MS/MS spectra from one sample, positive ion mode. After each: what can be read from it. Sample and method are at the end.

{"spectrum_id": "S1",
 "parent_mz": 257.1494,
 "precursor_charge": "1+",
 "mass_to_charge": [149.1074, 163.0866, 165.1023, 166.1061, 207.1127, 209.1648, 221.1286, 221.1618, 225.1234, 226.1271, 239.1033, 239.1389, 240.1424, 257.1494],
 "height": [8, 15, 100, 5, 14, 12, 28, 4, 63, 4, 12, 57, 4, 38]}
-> C12H21N2O4+; most likely C12H20N2O4 as [M+H]+. No structure assigned. Confidence 0.84. RT 22 s.
Peaks: m/z 257.1494 precursor | m/z 239.1389 C12H19N2O3+ loss of H2O | m/z 225.1234 C11H17N2O3+ loss of CH4O | m/z 221.1286 C12H17N2O2+ loss of 2 H2O | m/z 207.1127 C11H15N2O2+ loss of CH6O2 | m/z 165.1023 C9H13N2O+ loss of C3H8O3 | m/z 163.0866 C9H11N2O+ loss of C3H10O3 | m/z 149.1074 C9H13N2+ loss of C3H8O4

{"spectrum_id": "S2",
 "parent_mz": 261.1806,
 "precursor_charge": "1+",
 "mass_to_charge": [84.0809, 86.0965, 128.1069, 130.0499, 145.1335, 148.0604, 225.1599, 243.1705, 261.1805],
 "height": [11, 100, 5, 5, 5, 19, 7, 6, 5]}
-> Composition C12H25N2O4+; not identified further. Confidence 0.99. RT 22 s.
Peaks: m/z 261.1805 precursor | m/z 243.1705 C12H23N2O3+ loss of H2O | m/z 225.1599 C12H21N2O2+ loss of 2 H2O | m/z 148.0604 C5H10NO4+ loss of C7H15N | m/z 145.1335 C7H17N2O+ loss of C5H8O3 | m/z 130.0499 C5H8NO3+ loss of C7H17NO | m/z 128.1069 C7H14NO+ loss of C5H11NO3 | m/z 86.0965 C5H12N+ loss of C7H13NO4 | m/z 84.0809 C5H10N+ loss of C7H15NO4

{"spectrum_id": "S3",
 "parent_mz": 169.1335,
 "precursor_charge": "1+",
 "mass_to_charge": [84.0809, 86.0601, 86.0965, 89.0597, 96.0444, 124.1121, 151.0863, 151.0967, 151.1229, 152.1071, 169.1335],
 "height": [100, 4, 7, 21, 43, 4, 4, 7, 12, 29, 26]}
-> Composition C9H17N2O+; not identified further. Confidence 0.96. RT 23 s.
Peaks: m/z 169.1335 precursor | m/z 152.1071 C9H14NO+ loss of NH3 | m/z 151.1229 C9H15N2+ loss of H2O | m/z 124.1121 C8H14N+ loss of CH3NO | m/z 96.0444 C5H6NO+ loss of C4H11N | m/z 86.0965 C5H12N+ loss of C4H5NO | m/z 86.0601 C4H8NO+ loss of C5H9N | m/z 84.0809 C5H10N+ loss of C4H7NO

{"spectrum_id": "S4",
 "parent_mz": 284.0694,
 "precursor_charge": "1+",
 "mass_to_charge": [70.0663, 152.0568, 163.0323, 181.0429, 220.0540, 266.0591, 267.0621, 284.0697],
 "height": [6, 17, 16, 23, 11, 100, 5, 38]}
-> Ion formula probably C11H14N3O4S+. Confidence 0.73. RT 24 s.
Peaks: m/z 284.0697 precursor | m/z 266.0591 C11H12N3O3S+ loss of H2O | m/z 220.0540 C10H10N3OS+ loss of CH2O2 + H2O | m/z 181.0429 C8H9N2OS+ loss of C3H5NO3 | m/z 163.0323 C8H7N2S+ loss of C3H7NO4

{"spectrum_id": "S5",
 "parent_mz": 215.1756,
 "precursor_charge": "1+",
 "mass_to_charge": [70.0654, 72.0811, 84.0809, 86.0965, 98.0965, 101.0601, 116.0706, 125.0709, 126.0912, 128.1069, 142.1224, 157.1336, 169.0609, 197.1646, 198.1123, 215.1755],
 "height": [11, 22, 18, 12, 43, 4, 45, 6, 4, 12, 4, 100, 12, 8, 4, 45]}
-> Composition C11H23N2O2+; not identified further. Likely class: Carboxylic acids and derivatives. Confidence 1.00. RT 24 s.
Peaks: m/z 215.1755 precursor | m/z 197.1646 C11H21N2O+ loss of H2O | m/z 157.1336 C8H17N2O+ loss of C3H6O | m/z 142.1224 C8H16NO+ loss of C3H7NO | m/z 128.1069 C7H14NO+ loss of C4H9NO | m/z 126.0912 C7H12NO+ loss of C4H11NO | m/z 116.0706 C5H10NO2+ loss of C6H13N | m/z 101.0601 C5H9O2+ loss of C6H14N2 | m/z 98.0965 C6H12N+ loss of C5H11NO2 | m/z 86.0965 C5H12N+ loss of C6H11NO2 | m/z 84.0809 C5H10N+ loss of C6H13NO2 | m/z 72.0811 C4H10N+ loss of C7H13NO2 | m/z 70.0654 C4H8N+ loss of C7H15NO2

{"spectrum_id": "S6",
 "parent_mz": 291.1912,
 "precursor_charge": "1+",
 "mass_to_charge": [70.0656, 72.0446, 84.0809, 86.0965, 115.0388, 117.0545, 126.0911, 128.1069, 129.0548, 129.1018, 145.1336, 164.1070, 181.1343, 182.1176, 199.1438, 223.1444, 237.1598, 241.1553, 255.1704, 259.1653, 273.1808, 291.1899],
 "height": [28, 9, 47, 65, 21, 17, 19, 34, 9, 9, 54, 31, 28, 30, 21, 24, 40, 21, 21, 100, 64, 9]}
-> C13H27N2O5+; most likely C13H26N2O5 as [M+H]+. No structure assigned. Confidence 0.95. RT 25 s.
Peaks: m/z 291.1899 precursor | m/z 273.1808 C13H25N2O4+ loss of H2O | m/z 259.1653 C12H23N2O4+ loss of CH4O | m/z 255.1704 C13H23N2O3+ loss of 2 H2O | m/z 241.1553 C12H21N2O3+ loss of CH6O2 | m/z 237.1598 C13H21N2O2+ loss of 3 H2O | m/z 223.1444 C12H19N2O2+ loss of CH8O3 | m/z 199.1438 C10H19N2O2+ loss of C3H8O3 | m/z 182.1176 C10H16NO2+ loss of C3H11NO3 | m/z 181.1343 C10H17N2O+ loss of C3H10O4 | m/z 164.1070 C10H14NO+ loss of C3H13NO4 | m/z 145.1336 C7H17N2O+ loss of C6H10O4 | m/z 129.1018 C6H13N2O+ loss of C7H14O4 | m/z 129.0548 C6H9O3+ loss of C7H18N2O2 | m/z 128.1069 C7H14NO+ loss of C6H13NO4 | m/z 126.0911 C7H12NO+ loss of C6H15NO4 | m/z 117.0545 C5H9O3+ loss of C8H18N2O2 | m/z 115.0388 C5H7O3+ loss of C8H20N2O2 | m/z 86.0965 C5H12N+ | m/z 84.0809 C5H10N+ | m/z 72.0446 C3H6NO+ | m/z 70.0656 C4H8N+

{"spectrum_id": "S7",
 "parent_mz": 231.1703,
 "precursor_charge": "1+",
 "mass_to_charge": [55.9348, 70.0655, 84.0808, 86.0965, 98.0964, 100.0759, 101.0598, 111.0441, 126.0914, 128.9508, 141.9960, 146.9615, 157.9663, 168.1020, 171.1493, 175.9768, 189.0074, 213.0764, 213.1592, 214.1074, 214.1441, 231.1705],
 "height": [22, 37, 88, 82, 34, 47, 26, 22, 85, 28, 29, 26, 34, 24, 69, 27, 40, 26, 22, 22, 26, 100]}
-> Composition C11H23N2O3+; not identified further. Confidence 0.95. RT 27 s.
Peaks: m/z 231.1705 precursor | m/z 214.1441 C11H20NO3+ loss of NH3 | m/z 213.1592 C11H21N2O2+ loss of H2O | m/z 171.1493 C9H19N2O+ loss of C2H4O2 | m/z 168.1020 C9H14NO2+ loss of C2H9NO | m/z 126.0914 C7H12NO+ loss of C4H11NO2 | m/z 111.0441 C6H7O2+ loss of C5H16N2O | m/z 101.0598 C5H9O2+ loss of C6H14N2O | m/z 100.0759 C5H10NO+ loss of C6H13NO2 | m/z 98.0964 C6H12N+ loss of C5H11NO3 | m/z 86.0965 C5H12N+ loss of C6H11NO3 | m/z 84.0808 C5H10N+ loss of C6H13NO3 | m/z 70.0655 C4H8N+ loss of C7H15NO3

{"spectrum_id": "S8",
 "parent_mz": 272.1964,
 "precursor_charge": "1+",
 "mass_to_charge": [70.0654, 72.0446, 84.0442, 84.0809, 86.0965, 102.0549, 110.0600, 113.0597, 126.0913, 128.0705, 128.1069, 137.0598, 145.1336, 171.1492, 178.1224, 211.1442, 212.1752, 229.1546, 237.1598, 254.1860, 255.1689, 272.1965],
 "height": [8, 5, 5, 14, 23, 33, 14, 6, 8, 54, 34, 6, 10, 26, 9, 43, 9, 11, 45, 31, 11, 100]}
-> C13H26N3O3+; most likely C13H25N3O3 as [M+H]+. No structure assigned. Confidence 0.81. RT 29 s.
Peaks: m/z 272.1965 precursor | m/z 254.1860 C13H24N3O2+ loss of H2O | m/z 237.1598 C13H21N2O2+ loss of H2O + NH3 | m/z 229.1546 C11H21N2O3+ loss of C2H5N | m/z 212.1752 C11H22N3O+ loss of C2H4O2 | m/z 211.1442 C11H19N2O2+ loss of C2H7NO | m/z 178.1224 C11H16NO+ loss of C2H10N2O2 | m/z 171.1492 C9H19N2O+ loss of C4H7NO2 | m/z 145.1336 C7H17N2O+ loss of C6H9NO2 | m/z 137.0598 C8H9O2+ loss of C5H17N3O | m/z 128.1069 C7H14NO+ loss of C6H12N2O2 | m/z 128.0705 C6H10NO2+ loss of C7H16N2O | m/z 126.0913 C7H12NO+ loss of C6H14N2O2 | m/z 113.0597 C6H9O2+ loss of C7H17N3O | m/z 110.0600 C6H8NO+ loss of C7H18N2O2 | m/z 102.0549 C4H8NO2+ loss of C9H18N2O | m/z 86.0965 C5H12N+ loss of C8H14N2O3 | m/z 84.0809 C5H10N+ loss of C8H16N2O3 | m/z 84.0442 C4H6NO+ loss of C9H20N2O2 | m/z 72.0446 C3H6NO+ | m/z 70.0654 C4H8N+

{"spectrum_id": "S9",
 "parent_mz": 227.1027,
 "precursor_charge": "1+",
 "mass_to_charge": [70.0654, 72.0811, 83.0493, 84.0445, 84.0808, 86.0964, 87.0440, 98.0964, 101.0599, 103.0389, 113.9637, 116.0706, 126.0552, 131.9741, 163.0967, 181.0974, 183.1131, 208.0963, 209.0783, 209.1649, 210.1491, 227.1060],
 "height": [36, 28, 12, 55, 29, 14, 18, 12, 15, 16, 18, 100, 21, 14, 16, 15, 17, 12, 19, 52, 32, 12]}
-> C10H15N2O4+; most likely C10H14N2O4 as [M+H]+. No structure assigned. Confidence 0.96. RT 32 s.
Peaks: m/z 183.1131 C9H15N2O2+ loss of CO2 | m/z 181.0974 C9H13N2O2+ loss of CH2O2 | m/z 126.0552 C6H8NO2+ loss of C4H7NO2 | m/z 116.0706 C5H10NO2+ loss of C5H5NO2 | m/z 103.0389 C4H7O3+ loss of C6H8N2O | m/z 101.0599 C5H9O2+ loss of C5H6N2O2 | m/z 98.0964 C6H12N+ loss of C4H3NO4 | m/z 87.0440 C4H7O2+ loss of C6H8N2O2 | m/z 86.0964 C5H12N+ loss of C5H3NO4 | m/z 84.0808 C5H10N+ loss of C5H5NO4 | m/z 84.0445 C4H6NO+ loss of C6H9NO3 | m/z 83.0493 C5H7O+ loss of C5H8N2O3 | m/z 72.0811 C4H10N+ loss of C6H5NO4 | m/z 70.0654 C4H8N+ loss of C6H7NO4

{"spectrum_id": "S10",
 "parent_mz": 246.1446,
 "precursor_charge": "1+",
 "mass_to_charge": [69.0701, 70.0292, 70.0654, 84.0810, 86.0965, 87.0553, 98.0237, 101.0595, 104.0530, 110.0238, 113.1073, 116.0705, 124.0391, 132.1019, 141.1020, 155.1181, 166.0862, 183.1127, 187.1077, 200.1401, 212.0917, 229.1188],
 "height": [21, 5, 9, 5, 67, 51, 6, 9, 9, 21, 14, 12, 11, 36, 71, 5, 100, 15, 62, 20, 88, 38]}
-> C10H20N3O4+; most likely C10H19N3O4 as [M+H]+. No structure assigned. Confidence 0.98. RT 33 s.
Possible structures for C10H19N3O4 [M+H]+ (probability): Asparaginyl-Isoleucine, CCC(C)C(NC(=O)C(N)CC(N)=O)C(=O)O, p=18% | Asn-Leu, CC(C)CC(NC(=O)C(N)CC(N)=O)C(=O)O, p=4% | something else, p=78%
Peaks: m/z 229.1188 C10H17N2O4+ loss of NH3 | m/z 200.1401 C9H18N3O2+ loss of CH2O2 | m/z 187.1077 C8H15N2O3+ loss of C2H5NO | m/z 183.1127 C9H15N2O2+ loss of CH5NO2 | m/z 166.0862 C9H12NO2+ loss of CH8N2O2 | m/z 155.1181 C8H15N2O+ loss of C2H5NO3 | m/z 141.1020 C7H13N2O+ loss of C3H7NO3 | m/z 132.1019 C6H14NO2+ loss of C4H6N2O2 | m/z 124.0391 C6H6NO2+ loss of C4H14N2O2 | m/z 116.0705 C5H10NO2+ loss of C5H10N2O2 | m/z 113.1073 C6H13N2+ loss of C4H7NO4 | m/z 110.0238 C5H4NO2+ loss of C5H16N2O2 | m/z 101.0595 C5H9O2+ loss of C5H11N3O2 | m/z 98.0237 C4H4NO2+ loss of C6H16N2O2 | m/z 87.0553 C3H7N2O+ loss of C7H13NO3 | m/z 86.0965 C5H12N+ loss of C5H8N2O4 | m/z 84.0810 C5H10N+ loss of C5H10N2O4 | m/z 70.0654 C4H8N+ loss of C6H12N2O4 | m/z 70.0292 C3H4NO+ loss of C7H16N2O3 | m/z 69.0701 C5H9+ loss of C5H11N3O4

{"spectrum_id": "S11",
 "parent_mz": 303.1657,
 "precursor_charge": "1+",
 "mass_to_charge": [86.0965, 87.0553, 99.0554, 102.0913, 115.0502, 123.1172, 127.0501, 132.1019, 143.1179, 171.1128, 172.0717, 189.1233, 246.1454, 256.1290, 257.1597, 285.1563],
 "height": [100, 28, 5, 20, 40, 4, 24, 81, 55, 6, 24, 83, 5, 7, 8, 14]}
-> C12H23N4O5+; most likely C12H22N4O5 as [M+H]+. No structure assigned. Likely class: Polypeptides. Confidence 1.00. RT 36 s.
Possible structures for C12H22N4O5 [M+H]+ (probability): CC(C)CC(NC(=O)CNC(=O)CNC(=O)CN)C(=O)O, p=13% | something else, p=87%
Peaks: m/z 285.1563 C12H21N4O4+ loss of H2O | m/z 257.1597 C11H21N4O3+ loss of CH2O2 | m/z 256.1290 C11H18N3O4+ loss of CH5NO | m/z 246.1454 C10H20N3O4+ loss of C2H3NO | m/z 189.1233 C8H17N2O3+ loss of C4H6N2O2 | m/z 172.0717 C6H10N3O3+ loss of C6H13NO2 | m/z 171.1128 C8H15N2O2+ loss of C4H8N2O3 | m/z 143.1179 C7H15N2O+ loss of C5H8N2O4 | m/z 132.1019 C6H14NO2+ loss of C6H9N3O3 | m/z 127.0501 C5H7N2O2+ loss of C7H16N2O3 | m/z 123.1172 C9H15+ loss of C3H8N4O5 | m/z 115.0502 C4H7N2O2+ loss of C8H16N2O3 | m/z 102.0913 C5H12NO+ | m/z 99.0554 C4H7N2O+ | m/z 87.0553 C3H7N2O+ | m/z 86.0965 C5H12N+

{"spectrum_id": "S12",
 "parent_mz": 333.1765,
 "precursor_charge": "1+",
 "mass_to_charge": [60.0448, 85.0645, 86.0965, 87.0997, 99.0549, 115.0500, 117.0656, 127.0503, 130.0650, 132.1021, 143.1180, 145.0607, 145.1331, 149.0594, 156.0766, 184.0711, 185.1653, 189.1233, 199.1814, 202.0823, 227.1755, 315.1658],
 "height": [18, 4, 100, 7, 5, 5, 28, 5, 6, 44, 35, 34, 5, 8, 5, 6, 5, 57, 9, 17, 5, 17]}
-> C13H25N4O6+; most likely C13H24N4O6 as [M+H]+. No structure assigned. Likely class: Polypeptides. Confidence 0.97. RT 38 s.
Possible structures for C13H24N4O6 [M+H]+ (probability): CC(C)CC(NC(=O)CNC(=O)CNC(=O)C(N)CO)C(=O)O (in silico), p=13% | Gly-Ser-Gly-Leu, CC(C)CC(NC(=O)CNC(=O)C(CO)NC(=O)CN)C(=O)O, p=7% | CCC(C)C(NC(=O)CNC(=O)CNC(=O)C(N)CO)C(=O)O (in silico), p=6% | something else, p=74%
Peaks: m/z 315.1658 C13H23N4O5+ loss of H2O | m/z 227.1755 C12H23N2O2+ loss of CH2N2O4 | m/z 202.0823 C7H12N3O4+ loss of C6H13NO2 | m/z 199.1814 C11H23N2O+ loss of C2H2N2O5 | m/z 189.1233 C8H17N2O3+ loss of C5H8N2O3 | m/z 185.1653 C10H21N2O+ loss of C3H4N2O5 | m/z 184.0711 C7H10N3O3+ loss of C6H15NO3 | m/z 156.0766 C6H10N3O2+ loss of C7H15NO4 | m/z 149.0594 C9H9O2+ loss of C4H16N4O4 | m/z 145.1331 C7H17N2O+ loss of C6H8N2O5 | m/z 145.0607 C5H9N2O3+ loss of C8H16N2O3 | m/z 143.1180 C7H15N2O+ loss of C6H10N2O5 | m/z 132.1021 C6H14NO2+ | m/z 130.0650 C9H8N+ | m/z 127.0503 C5H7N2O2+ | m/z 117.0656 C4H9N2O2+ | m/z 115.0500 C4H7N2O2+ | m/z 99.0549 C4H7N2O+ | m/z 86.0965 C5H12N+ | m/z 85.0645 C5H9O+ | m/z 60.0448 C2H6NO+

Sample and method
Source: Homo sapiens
Mass spectrometer: Q Exactive
Preparation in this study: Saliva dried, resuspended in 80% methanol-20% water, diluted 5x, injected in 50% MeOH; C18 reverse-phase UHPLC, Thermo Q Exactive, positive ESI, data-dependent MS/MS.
Sample: time: 12:00 h; material: saliva; extract: 80% methanol
Title: SEED - Saliva Dataset
